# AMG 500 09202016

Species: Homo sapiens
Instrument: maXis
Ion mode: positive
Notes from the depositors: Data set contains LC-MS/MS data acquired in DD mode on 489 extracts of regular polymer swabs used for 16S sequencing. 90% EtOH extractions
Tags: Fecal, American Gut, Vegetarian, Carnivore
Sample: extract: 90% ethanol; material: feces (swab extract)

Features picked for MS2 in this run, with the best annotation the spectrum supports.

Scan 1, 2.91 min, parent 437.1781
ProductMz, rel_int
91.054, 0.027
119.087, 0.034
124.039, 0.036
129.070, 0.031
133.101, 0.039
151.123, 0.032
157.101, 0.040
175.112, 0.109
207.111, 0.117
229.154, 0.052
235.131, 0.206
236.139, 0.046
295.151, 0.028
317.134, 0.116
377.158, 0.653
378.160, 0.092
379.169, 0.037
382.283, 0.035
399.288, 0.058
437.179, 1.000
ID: Likely formula C20H30O9 ([M+Na]+, ion C20H30NaO9+). Likely class: Carboxylic acids and derivatives.
Possible structures for C20H30O9 [M+Na]+ (probability): C=C(CCOC(C)=O)CC1CC(OC(C)=O)C(OC(C)=O)C(CCOC(C)=O)O1 (11%) | CC(=O)OC(C)CC(CC(CC1CC2CC(CC(=O)O2)O1)OC(C)=O)OC(C)=O (in silico) (9%) | CC(=O)OC(C)CC(CC(CC1CC(OC(C)=O)C=CO1)OC(C)=O)OC(C)=O (in silico) (5%) | C=CC(CC(COC(C)=O)OC(C)=O)OC(C=C)CC(COC(C)=O)OC(C)=O (4%) | something else (71%)
Peak assignments: m/z 437.179 C20H30NaO9+ (precursor) | m/z 377.158 C18H26NaO7+ (loss of C2H4O2) | m/z 295.151 C14H24NaO5+ | m/z 235.131 C12H20NaO3+ | m/z 175.112 C12H15O+ | m/z 157.101 C12H13+ | m/z 133.101 C10H13+ | m/z 129.070 C10H9+ | m/z 91.054 C7H7+

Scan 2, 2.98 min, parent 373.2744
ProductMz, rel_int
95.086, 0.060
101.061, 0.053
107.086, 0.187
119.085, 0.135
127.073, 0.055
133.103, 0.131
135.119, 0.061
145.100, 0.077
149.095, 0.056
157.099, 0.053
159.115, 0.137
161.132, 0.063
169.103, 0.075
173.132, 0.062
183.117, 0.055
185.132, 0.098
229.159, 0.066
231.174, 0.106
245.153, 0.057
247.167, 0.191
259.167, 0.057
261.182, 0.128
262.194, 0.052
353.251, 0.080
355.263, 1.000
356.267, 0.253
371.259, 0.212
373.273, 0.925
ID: Ion formula C24H37O3+; adduct and structure open. Likely class: Steroids and steroid derivatives.
Peak assignments: m/z 373.273 C24H37O3+ (precursor) | m/z 355.263 C24H35O2+ (loss of H2O) | m/z 231.174 C16H23O+ | m/z 229.159 C16H21O+ | m/z 185.132 C14H17+ | m/z 183.117 C14H15+ | m/z 173.132 C13H17+ | m/z 161.132 C12H17+ | m/z 119.085 C9H11+ | m/z 107.086 C8H11+ | m/z 101.061 C5H9O2+ | m/z 95.086 C7H11+

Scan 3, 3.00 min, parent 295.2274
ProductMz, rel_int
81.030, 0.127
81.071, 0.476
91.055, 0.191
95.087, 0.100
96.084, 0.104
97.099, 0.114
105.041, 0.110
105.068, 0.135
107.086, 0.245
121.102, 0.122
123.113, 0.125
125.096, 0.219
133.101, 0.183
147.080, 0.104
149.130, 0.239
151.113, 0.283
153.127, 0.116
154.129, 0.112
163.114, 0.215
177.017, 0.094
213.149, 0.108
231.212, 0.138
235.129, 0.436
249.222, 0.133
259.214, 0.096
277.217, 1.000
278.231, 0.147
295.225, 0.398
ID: Ion formula C18H31O3+; adduct and structure open.
Peak assignments: m/z 295.225 C18H31O3+ (precursor) | m/z 277.217 C18H29O2+ (loss of H2O) | m/z 249.222 C17H29O+ (loss of CH2O2) | m/z 231.212 C17H27+ (loss of CH2O2 + H2O) | m/z 213.149 C12H21O3+ (loss of C6H10) | m/z 153.127 C10H17O+ | m/z 147.080 C10H11O+ | m/z 133.101 C10H13+ | m/z 125.096 C8H13O+ | m/z 121.102 C9H13+ | m/z 107.086 C8H11+ | m/z 91.055 C7H7+ | m/z 81.071 C6H9+

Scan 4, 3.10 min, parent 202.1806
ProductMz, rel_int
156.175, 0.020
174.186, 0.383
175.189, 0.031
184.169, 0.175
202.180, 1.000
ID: Likely formula C11H23NO2 ([M+H]+, ion C11H24NO2+).
Possible structures for C11H23NO2 [M+H]+ (probability): CCCCCCCCN(C=O)CCO (in silico) (18%) | something else (82%)
Peak assignments: m/z 202.180 C11H24NO2+ (precursor) | m/z 184.169 C11H22NO+ (loss of H2O) | m/z 174.186 C10H24NO+ (loss of CO) | m/z 156.175 C10H22N+ (loss of CH2O2)

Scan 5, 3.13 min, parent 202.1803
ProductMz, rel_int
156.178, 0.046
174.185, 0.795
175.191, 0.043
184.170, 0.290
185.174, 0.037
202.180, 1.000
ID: Likely formula C11H23NO2 ([M+H]+, ion C11H24NO2+).
Possible structures for C11H23NO2 [M+H]+ (probability): CCCCCCCCN(C=O)CCO (in silico) (18%) | something else (82%)
Peak assignments: m/z 202.180 C11H24NO2+ (precursor) | m/z 184.170 C11H22NO+ (loss of H2O) | m/z 174.185 C10H24NO+ (loss of CO)

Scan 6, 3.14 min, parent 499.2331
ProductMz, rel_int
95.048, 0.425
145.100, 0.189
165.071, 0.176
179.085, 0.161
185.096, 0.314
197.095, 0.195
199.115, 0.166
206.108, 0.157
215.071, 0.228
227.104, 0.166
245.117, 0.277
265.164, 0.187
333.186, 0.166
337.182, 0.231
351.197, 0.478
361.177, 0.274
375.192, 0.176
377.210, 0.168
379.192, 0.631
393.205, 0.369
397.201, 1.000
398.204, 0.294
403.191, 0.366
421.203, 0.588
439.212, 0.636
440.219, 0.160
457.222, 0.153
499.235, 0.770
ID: Ion formula C28H35O8+; adduct and structure open.
Possible structures for C28H34O8 [M+H]+ (probability): CC(=O)OC1CC2C(C)(C)OC3CC(=O)OCC32C2CCC3(C)C(c4ccoc4)C(=O)C4OC43C12C (14%) | CC(=O)OC1CC(=O)C2(C)C(CC(=O)C3(C)C2CCC2(C)C(c4ccoc4)OC(=O)C4OC423)C1(C)C (13%) | CC(=O)OC1CC(=O)OC(C)(C)C2CC(=O)C3(C)C(CCC4(C)C(c5ccoc5)C(=O)C5OC543)C12C (in silico) (5%) | CC(=O)OC1CC(=O)OC(C)(C)C2CC(=O)C3(C)C4=CC(=O)OC(c5ccoc5)C4(C)CCC3C12C (in silico) (3%) | something else (65%)
Peak assignments: m/z 499.235 C28H35O8+ (precursor) | m/z 457.222 C26H33O7+ (loss of C2H2O) | m/z 440.219 C26H32O6+• | m/z 439.212 C26H31O6+ (loss of C2H4O2) | m/z 421.203 C26H29O5+ (loss of C2H6O3) | m/z 403.191 C26H27O4+ (loss of C2H8O4) | m/z 397.201 C24H29O5+ | m/z 377.210 C25H29O3+ | m/z 351.197 C23H27O3+ | m/z 333.186 C23H25O2+ | m/z 265.164 C12H25O6+ | m/z 245.117 C15H17O3+ | m/z 215.071 C13H11O3+ | m/z 197.095 C14H13O+ | m/z 185.096 C13H13O+ | m/z 165.071 C13H9+ | m/z 95.048 C6H7O+

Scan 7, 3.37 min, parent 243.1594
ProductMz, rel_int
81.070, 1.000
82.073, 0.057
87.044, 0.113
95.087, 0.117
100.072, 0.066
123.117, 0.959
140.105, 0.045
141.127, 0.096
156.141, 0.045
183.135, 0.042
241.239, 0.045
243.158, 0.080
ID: Likely formula C13H22O4 ([M+H]+, ion C13H23O4+).
Peak assignments: m/z 243.158 C13H23O4+ (precursor) | m/z 141.127 C9H17O+ | m/z 123.117 C9H15+ | m/z 87.044 C4H7O2+ | m/z 81.070 C6H9+

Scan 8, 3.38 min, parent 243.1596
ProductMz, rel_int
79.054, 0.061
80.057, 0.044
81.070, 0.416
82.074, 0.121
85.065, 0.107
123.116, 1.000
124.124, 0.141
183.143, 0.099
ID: Likely formula C13H22O4 ([M+H]+, ion C13H23O4+).
Peak assignments: m/z 123.116 C9H15+ | m/z 85.065 C5H9O+ | m/z 81.070 C6H9+ | m/z 79.054 C6H7+

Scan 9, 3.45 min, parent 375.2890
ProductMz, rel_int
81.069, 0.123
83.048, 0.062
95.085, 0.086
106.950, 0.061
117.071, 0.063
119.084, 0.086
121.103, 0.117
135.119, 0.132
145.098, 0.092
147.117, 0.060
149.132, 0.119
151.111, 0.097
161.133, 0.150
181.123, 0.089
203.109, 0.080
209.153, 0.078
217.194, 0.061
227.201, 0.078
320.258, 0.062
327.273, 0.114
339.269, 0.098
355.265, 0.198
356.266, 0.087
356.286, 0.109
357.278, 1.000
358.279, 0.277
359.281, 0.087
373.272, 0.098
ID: Ion formula C24H39O3+; adduct and structure open. Likely class: Steroids and steroid derivatives.
Peak assignments: m/z 357.278 C24H37O2+ (loss of H2O) | m/z 339.269 C24H35O+ (loss of 2 H2O) | m/z 227.201 C14H27O2+ | m/z 217.194 C16H25+ | m/z 209.153 C13H21O2+ | m/z 181.123 C11H17O2+ | m/z 161.133 C12H17+ | m/z 149.132 C11H17+ | m/z 147.117 C11H15+ | m/z 95.085 C7H11+ | m/z 81.069 C6H9+

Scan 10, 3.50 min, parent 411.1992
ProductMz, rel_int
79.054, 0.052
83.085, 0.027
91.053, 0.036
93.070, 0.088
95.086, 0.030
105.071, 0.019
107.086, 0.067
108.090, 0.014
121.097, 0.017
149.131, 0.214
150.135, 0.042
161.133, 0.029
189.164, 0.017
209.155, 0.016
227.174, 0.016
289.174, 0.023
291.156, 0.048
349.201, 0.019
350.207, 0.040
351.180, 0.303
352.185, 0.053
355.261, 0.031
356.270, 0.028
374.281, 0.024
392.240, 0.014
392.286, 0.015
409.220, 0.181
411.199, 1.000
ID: Likely formula C19H32O8 ([M+Na]+, ion C19H32NaO8+). Likely class: Carboxylic acids and derivatives.
Peak assignments: m/z 411.199 C19H32NaO8+ (precursor) | m/z 351.180 C19H27O6+ (loss of H5NaO2) | m/z 291.156 C15H24NaO4+ | m/z 189.164 C14H21+ | m/z 161.133 C12H17+ | m/z 107.086 C8H11+ | m/z 105.071 C8H9+ | m/z 95.086 C7H11+ | m/z 93.070 C7H9+ | m/z 91.053 C7H7+ | m/z 83.085 C6H11+ | m/z 79.054 C6H7+

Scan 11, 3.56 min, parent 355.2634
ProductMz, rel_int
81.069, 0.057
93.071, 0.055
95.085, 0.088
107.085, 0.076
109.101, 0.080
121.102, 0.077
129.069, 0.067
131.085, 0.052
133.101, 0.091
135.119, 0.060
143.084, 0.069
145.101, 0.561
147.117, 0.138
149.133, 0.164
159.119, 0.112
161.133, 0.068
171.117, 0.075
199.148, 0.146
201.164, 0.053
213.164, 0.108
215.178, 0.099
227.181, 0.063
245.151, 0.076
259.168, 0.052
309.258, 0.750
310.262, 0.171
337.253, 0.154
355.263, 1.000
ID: Ion formula C24H35O2+; adduct and structure open.
Peak assignments: m/z 355.263 C24H35O2+ (precursor) | m/z 337.253 C24H33O+ (loss of H2O) | m/z 309.258 C23H33+ (loss of CH2O2) | m/z 259.168 C17H23O2+ (loss of C7H12) | m/z 213.164 C16H21+ | m/z 201.164 C15H21+ | m/z 199.148 C15H19+ | m/z 171.117 C13H15+ | m/z 161.133 C12H17+ | m/z 149.133 C11H17+ | m/z 147.117 C11H15+ | m/z 145.101 C11H13+ | m/z 133.101 C10H13+ | m/z 131.085 C10H11+ | m/z 121.102 C9H13+ | m/z 109.101 C8H13+ | m/z 107.085 C8H11+ | m/z 95.085 C7H11+ | m/z 81.069 C6H9+

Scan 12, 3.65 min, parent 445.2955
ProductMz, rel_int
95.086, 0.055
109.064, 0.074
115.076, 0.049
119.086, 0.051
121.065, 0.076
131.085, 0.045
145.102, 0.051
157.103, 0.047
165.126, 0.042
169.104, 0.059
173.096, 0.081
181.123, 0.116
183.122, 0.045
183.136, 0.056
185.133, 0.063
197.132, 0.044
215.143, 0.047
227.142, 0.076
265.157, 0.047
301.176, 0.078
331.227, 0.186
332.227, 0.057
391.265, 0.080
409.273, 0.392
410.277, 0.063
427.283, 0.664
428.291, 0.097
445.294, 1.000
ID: Likely formula C27H40O5 ([M+H]+, ion C27H41O5+).
Possible structures for C27H40O5 [M+H]+ (probability): CC1CCC2(OC1)OC1CC3C4CCC5=CC(O)C(O)CC5(C)C4CC(=O)C3(C)C1C2C (19%) | CC1CCC2(OC1)OC1CC3C4CCC5CC(O)(O)CCC5(C)C4=CC(=O)C3(C)C1C2C (5%) | something else (76%)
Peak assignments: m/z 445.294 C27H41O5+ (precursor) | m/z 427.283 C27H39O4+ (loss of H2O) | m/z 409.273 C27H37O3+ (loss of 2 H2O) | m/z 331.227 C21H31O3+ | m/z 227.142 C16H19O+ | m/z 215.143 C15H19O+ | m/z 197.132 C15H17+ | m/z 185.133 C14H17+ | m/z 181.123 C11H17O2+ | m/z 173.096 C12H13O+ | m/z 145.102 C11H13+ | m/z 131.085 C10H11+ | m/z 121.065 C8H9O+ | m/z 119.086 C9H11+ | m/z 115.076 C6H11O2+ | m/z 109.064 C7H9O+ | m/z 95.086 C7H11+

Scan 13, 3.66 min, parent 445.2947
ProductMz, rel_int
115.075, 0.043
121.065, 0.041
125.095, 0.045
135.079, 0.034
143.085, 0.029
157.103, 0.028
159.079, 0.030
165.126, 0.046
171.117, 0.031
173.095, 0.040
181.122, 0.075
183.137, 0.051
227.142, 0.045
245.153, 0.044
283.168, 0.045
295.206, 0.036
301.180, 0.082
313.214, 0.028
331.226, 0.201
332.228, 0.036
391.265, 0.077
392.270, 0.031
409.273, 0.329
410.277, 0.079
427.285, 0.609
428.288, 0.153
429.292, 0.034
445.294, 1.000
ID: Likely formula C27H40O5 ([M+H]+, ion C27H41O5+).
Possible structures for C27H40O5 [M+H]+ (probability): CC1CCC2(OC1)OC1CC3C4CCC5=CC(O)C(O)CC5(C)C4CC(=O)C3(C)C1C2C (19%) | CC1CCC2(OC1)OC1CC3C4CCC5CC(O)(O)CCC5(C)C4=CC(=O)C3(C)C1C2C (5%) | something else (76%)
Peak assignments: m/z 445.294 C27H41O5+ (precursor) | m/z 427.285 C27H39O4+ (loss of H2O) | m/z 409.273 C27H37O3+ (loss of 2 H2O) | m/z 391.265 C27H35O2+ (loss of 3 H2O) | m/z 331.226 C21H31O3+ | m/z 301.180 C19H25O3+ | m/z 295.206 C21H27O+ | m/z 245.153 C16H21O2+ | m/z 181.122 C11H17O2+ | m/z 173.095 C12H13O+ | m/z 171.117 C13H15+ | m/z 143.085 C11H11+ | m/z 121.065 C8H9O+ | m/z 115.075 C6H11O2+

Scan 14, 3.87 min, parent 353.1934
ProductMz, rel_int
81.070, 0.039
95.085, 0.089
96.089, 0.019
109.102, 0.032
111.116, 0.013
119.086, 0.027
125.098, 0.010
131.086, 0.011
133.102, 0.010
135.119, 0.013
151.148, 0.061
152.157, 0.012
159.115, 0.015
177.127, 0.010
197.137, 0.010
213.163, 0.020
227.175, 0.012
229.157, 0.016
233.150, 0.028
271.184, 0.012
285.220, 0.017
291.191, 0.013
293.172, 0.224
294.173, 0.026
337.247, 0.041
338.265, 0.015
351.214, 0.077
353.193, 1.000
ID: Likely formula C17H30O6 ([M+Na]+, ion C17H30NaO6+).
Possible structures for C17H30O6 [M+Na]+ (probability): (3,7-diacetyloxy-2,8-dimethylnonan-5-yl) acetate, CC(=O)OC(CC(OC(C)=O)C(C)C)CC(OC(C)=O)C(C)C (11%) | 2,2-bis(acetyloxymethyl)nonyl acetate, CCCCCCCC(COC(C)=O)(COC(C)=O)COC(C)=O (11%) | something else (78%)
Peak assignments: m/z 353.193 C17H30NaO6+ (precursor) | m/z 293.172 C15H26NaO4+ (loss of C2H4O2) | m/z 229.157 C14H22NaO+ | m/z 213.163 C16H21+ | m/z 177.127 C12H17O+ | m/z 151.148 C11H19+ | m/z 133.102 C10H13+ | m/z 131.086 C10H11+ | m/z 119.086 C9H11+ | m/z 111.116 C8H15+ | m/z 109.102 C8H13+ | m/z 95.085 C7H11+ | m/z 81.070 C6H9+

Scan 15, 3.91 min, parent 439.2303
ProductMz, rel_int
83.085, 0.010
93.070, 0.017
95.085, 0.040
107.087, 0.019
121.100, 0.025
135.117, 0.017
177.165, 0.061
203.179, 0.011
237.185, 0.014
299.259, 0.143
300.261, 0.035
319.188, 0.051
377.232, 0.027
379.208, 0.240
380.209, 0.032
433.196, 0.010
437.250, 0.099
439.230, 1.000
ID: Likely formula C21H36O8 ([M+Na]+, ion C21H36NaO8+).
Peak assignments: m/z 439.230 C21H36NaO8+ (precursor) | m/z 379.208 C19H32NaO6+ (loss of C2H4O2) | m/z 319.188 C17H28NaO4+ | m/z 299.259 C18H35O3+ | m/z 237.185 C15H25O2+ | m/z 203.179 C15H23+ | m/z 135.117 C10H15+ | m/z 95.085 C7H11+ | m/z 93.070 C7H9+ | m/z 83.085 C6H11+

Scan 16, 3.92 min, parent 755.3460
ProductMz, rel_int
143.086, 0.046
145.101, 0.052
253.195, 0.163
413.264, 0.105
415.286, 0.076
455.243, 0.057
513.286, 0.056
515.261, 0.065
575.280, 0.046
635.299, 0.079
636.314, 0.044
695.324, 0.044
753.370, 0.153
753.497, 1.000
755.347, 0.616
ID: Unassigned.

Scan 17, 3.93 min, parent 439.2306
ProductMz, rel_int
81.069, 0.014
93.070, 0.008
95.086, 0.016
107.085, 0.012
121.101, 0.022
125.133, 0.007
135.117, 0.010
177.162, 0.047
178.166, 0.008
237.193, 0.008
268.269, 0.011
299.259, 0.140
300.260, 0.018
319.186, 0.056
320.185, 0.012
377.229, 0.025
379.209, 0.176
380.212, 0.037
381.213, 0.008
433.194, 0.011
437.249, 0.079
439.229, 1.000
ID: Likely formula C21H36O8 ([M+Na]+, ion C21H36NaO8+).
Peak assignments: m/z 439.229 C21H36NaO8+ (precursor) | m/z 379.209 C19H32NaO6+ (loss of C2H4O2) | m/z 377.229 C20H34NaO5+ (loss of CH2O3) | m/z 299.259 C18H35O3+ | m/z 135.117 C10H15+ | m/z 125.133 C9H17+ | m/z 121.101 C9H13+ | m/z 107.085 C8H11+ | m/z 95.086 C7H11+ | m/z 93.070 C7H9+

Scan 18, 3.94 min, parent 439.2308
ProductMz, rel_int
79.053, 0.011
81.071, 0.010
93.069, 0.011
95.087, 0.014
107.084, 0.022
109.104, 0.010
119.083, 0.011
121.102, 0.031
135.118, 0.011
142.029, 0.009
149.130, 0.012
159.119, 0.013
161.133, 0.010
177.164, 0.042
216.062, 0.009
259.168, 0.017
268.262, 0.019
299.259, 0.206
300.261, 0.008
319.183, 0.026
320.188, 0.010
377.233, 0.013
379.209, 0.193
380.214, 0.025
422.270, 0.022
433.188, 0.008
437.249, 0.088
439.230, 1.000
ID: Likely formula C21H36O8 ([M+Na]+, ion C21H36NaO8+).
Peak assignments: m/z 439.230 C21H36NaO8+ (precursor) | m/z 379.209 C19H32NaO6+ (loss of C2H4O2) | m/z 299.259 C18H35O3+ | m/z 259.168 C15H24NaO2+ | m/z 177.164 C13H21+ | m/z 161.133 C12H17+ | m/z 135.118 C10H15+ | m/z 121.102 C9H13+ | m/z 93.069 C7H9+ | m/z 81.071 C6H9+

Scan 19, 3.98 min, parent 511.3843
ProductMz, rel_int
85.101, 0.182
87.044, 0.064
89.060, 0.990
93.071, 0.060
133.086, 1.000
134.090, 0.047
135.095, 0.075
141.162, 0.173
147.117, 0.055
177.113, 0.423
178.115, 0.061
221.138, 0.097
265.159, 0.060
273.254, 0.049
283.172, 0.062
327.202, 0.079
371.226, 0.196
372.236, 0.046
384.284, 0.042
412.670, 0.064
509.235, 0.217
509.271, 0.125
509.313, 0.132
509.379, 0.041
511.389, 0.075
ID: Likely formula C26H54O9 ([M+H]+, ion C26H55O9+). Likely class: Organooxygen compounds.
Possible structures for C26H54O9 [M+H]+ (probability): CCCCCCCCCCOCCOCCOCCOCCOCCOCCOCCOCCO (30%) | CC(C)CCCCCCCOCCOCCOCCOCCOCCOCCOCCOCCO (4%) | CCCCCC(CCC)COCCOCCOCCOCCOCCOCCOCCOCCO (4%) | something else (62%)
Peak assignments: m/z 511.389 C26H55O9+ (precursor) | m/z 327.202 C14H31O8+ | m/z 221.138 C10H21O5+ | m/z 177.113 C8H17O4+ | m/z 147.117 C11H15+ | m/z 133.086 C6H13O3+ | m/z 89.060 C4H9O2+ | m/z 87.044 C4H7O2+ | m/z 85.101 C6H13+

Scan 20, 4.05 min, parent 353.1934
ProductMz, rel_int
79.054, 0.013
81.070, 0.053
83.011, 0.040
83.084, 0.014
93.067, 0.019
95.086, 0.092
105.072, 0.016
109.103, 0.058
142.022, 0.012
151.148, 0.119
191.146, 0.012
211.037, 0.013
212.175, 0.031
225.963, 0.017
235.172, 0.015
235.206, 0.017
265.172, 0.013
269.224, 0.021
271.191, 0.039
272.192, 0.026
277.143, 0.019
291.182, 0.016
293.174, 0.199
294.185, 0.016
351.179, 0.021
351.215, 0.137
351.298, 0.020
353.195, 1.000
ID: Ion formula C17H30NaO6+; adduct and structure open.
Peak assignments: m/z 353.195 C17H30NaO6+ (precursor) | m/z 293.174 C17H25O4+ (loss of H5NaO2) | m/z 271.191 C15H27O4+ (loss of C2H3NaO2) | m/z 235.206 C16H27O+ | m/z 151.148 C11H19+ | m/z 95.086 C7H11+ | m/z 83.011 C2H4NaO2+ | m/z 81.070 C6H9+ | m/z 79.054 C6H7+

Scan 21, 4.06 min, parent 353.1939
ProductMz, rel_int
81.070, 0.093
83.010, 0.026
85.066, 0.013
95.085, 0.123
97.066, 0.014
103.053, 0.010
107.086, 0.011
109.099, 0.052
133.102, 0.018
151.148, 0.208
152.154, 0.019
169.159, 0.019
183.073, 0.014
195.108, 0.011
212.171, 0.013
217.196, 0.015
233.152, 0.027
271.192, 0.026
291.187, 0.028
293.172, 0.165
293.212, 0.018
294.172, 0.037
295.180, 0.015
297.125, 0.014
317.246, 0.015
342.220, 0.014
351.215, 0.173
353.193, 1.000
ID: Likely formula C17H30O6 ([M+Na]+, ion C17H30NaO6+).
Possible structures for C17H30O6 [M+Na]+ (probability): (3,7-diacetyloxy-2,8-dimethylnonan-5-yl) acetate, CC(=O)OC(CC(OC(C)=O)C(C)C)CC(OC(C)=O)C(C)C (11%) | 2,2-bis(acetyloxymethyl)nonyl acetate, CCCCCCCC(COC(C)=O)(COC(C)=O)COC(C)=O (11%) | something else (78%)
Peak assignments: m/z 353.193 C17H30NaO6+ (precursor) | m/z 293.172 C15H26NaO4+ (loss of C2H4O2) | m/z 217.196 C16H25+ | m/z 169.159 C11H21O+ | m/z 151.148 C11H19+ | m/z 133.102 C10H13+ | m/z 107.086 C8H11+ | m/z 95.085 C7H11+ | m/z 83.010 C2H4NaO2+ | m/z 81.070 C6H9+

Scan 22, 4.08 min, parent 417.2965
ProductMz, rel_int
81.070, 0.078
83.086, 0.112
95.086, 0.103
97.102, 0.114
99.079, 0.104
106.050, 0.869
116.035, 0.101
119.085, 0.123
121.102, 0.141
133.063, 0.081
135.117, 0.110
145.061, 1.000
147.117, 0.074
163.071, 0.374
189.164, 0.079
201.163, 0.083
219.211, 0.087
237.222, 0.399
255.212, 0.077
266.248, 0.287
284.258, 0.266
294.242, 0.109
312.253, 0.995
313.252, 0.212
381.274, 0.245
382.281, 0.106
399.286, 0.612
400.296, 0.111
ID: Likely formula C21H40N2O6 ([M+H]+, ion C21H41N2O6+). Likely class: Carboxylic acids and derivatives.
Possible structures for C21H40N2O6 [M+H]+ (probability): CCCCCCCCCCCCCC(O)CC(=O)NCC(=O)NC(CO)C(=O)O (in silico) (15%) | CC(C)CCCCCCCCCCC(O)CC(=O)NCC(=O)NC(CO)C(=O)O (in silico) (6%) | something else (79%)
Peak assignments: m/z 399.286 C21H39N2O5+ (loss of H2O) | m/z 381.274 C21H37N2O4+ (loss of 2 H2O) | m/z 312.253 C18H34NO3+ | m/z 284.258 C17H34NO2+ | m/z 266.248 C17H32NO+ | m/z 237.222 C16H29O+ | m/z 219.211 C16H27+ | m/z 201.163 C15H21+ | m/z 189.164 C14H21+ | m/z 163.071 C5H11N2O4+ | m/z 147.117 C11H15+ | m/z 145.061 C5H9N2O3+ | m/z 135.117 C10H15+ | m/z 121.102 C9H13+ | m/z 116.035 C4H6NO3+ | m/z 106.050 C3H8NO3+ | m/z 95.086 C7H11+ | m/z 83.086 C6H11+ | m/z 81.070 C6H9+
